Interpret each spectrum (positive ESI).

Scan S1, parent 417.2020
**BIG PEAKS** 72.0810 [C4H10N+]	123.0439 [C7H7O2+]	236.1279 [C13H18NO3+]	253.1544 [C13H21N2O3+]
**MID-SIZE PEAKS** 70.0655 [C4H8N+]	84.0809 [C5H10N+]	86.0964 [C5H12N+]	165.0546 [C9H9O3+]	237.1314	417.2021 [C22H29N2O6+ (precursor)]
**SMALL PEAKS** 235.1442 [C13H19N2O2+]	254.1570
Annotation: C22H29N2O6+; most likely C22H28N2O6 as [M+H]+. No structure assigned. Class: Phenols. Retention 166 s.
Ranked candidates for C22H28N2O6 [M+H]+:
O=C(CCc1ccc(O)c(O)c1)NCCCCNC(=O)CCc1ccc(O)c(O)c1 (in silico) (0.20)
O=C(CCc1ccc(O)cc1O)NCCCCNC(=O)CCc1ccc(O)cc1O (0.04)
something else (0.76)

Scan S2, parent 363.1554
**BIG PEAKS** 84.0809 [C5H10N+]	152.0706 [C8H10NO2+]	166.0859 [C9H12NO2+]	194.0813 [C10H12NO3+]
**MID-SIZE PEAKS** 70.0653 [C4H8N+]	86.0966 [C5H12N+]	91.0544 [C7H7+]	95.0858 [C7H11+]	110.0712	145.1020 [C11H13+]	149.0358	156.0637	266.1164 [C17H16NO2+ (CH7NO4 lost)]	303.1336 [C16H19N2O4+ (C2H4O2 lost)]
Annotation: C18H23N2O6+; most likely C18H22N2O6 as [M+H]+. No structure assigned. Retention 175 s.

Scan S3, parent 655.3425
**BIG PEAKS** 358.1382	411.2000	457.2036	556.2726 [C26H39N5NaO7+ (C5H9NO lost)]	655.3432 [C31H48N6NaO8+ (precursor)]
**MID-SIZE PEAKS** 70.0653 [C4H8N+]	116.0702 [C5H10NO2+]	261.0855	275.9735	322.1485	336.1895 [C15H27N3NaO4+]	397.3039	458.2092	510.2657 [C22H39N4NaO8+•]
Annotation: C31H48N6NaO8+; most likely C31H48N6O8 as [M+Na]+. No structure assigned. Class: Polypeptides. Retention 186 s.

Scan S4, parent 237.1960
**BIG PEAKS** 237.1961 [C14H25N2O+ (precursor)]
**MID-SIZE PEAKS** 81.0700 [C6H9+]	93.0699 [C7H9+]	95.0492 [C6H7O+]	95.0854 [C7H11+]	109.1011 [C8H13+]	121.1009 [C9H13+]	177.1274 [C12H17O+ (C2H8N2 lost)]	191.1432 [C13H19O+ (CH6N2 lost)]	219.1384
**SMALL PEAKS** 67.0546 [C5H7+]	84.0809 [C5H10N+]	107.0855 [C8H11+]	163.1113 [C11H15O+ (C3H10N2 lost)]
Annotation: The ion is C14H25N2O+. Another ion of the same compound would help confirm this. Retention 189 s.

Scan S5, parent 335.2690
**BIG PEAKS** 70.0654 [C4H8N+]	84.0808 [C5H10N+]	130.0861 [C6H12NO2+]	206.1902 [C14H24N+]	335.2694 [C20H35N2O2+ (precursor)]
**MID-SIZE PEAKS** 55.0547 [C4H7+]	93.0698 [C7H9+]	98.9841	105.0701 [C8H9+]	112.1121 [C7H14N+]	132.0839	218.1547 [C14H20NO+]	271.1705	290.2486 [C19H32NO+ (CH3NO lost)]
Annotation: The ion is C20H35N2O2+. Retention 198 s.

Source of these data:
Organism or sample type: Mus musculus
Mass spectrometer: Q Exactive
Study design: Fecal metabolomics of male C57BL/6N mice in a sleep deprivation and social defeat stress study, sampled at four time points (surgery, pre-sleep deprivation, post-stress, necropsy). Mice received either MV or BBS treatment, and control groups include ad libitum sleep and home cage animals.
Sleep: sleep deprivation
Time: post stress
Strain: C57BL/6N
Method: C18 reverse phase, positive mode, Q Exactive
Material: stool
Extract: methanol-water (1:1)
Treatment: BBS (control)
Latitude and longitude as deposited: 42.06 N, 87.67 W
Dataset: ONR Primary - Stool
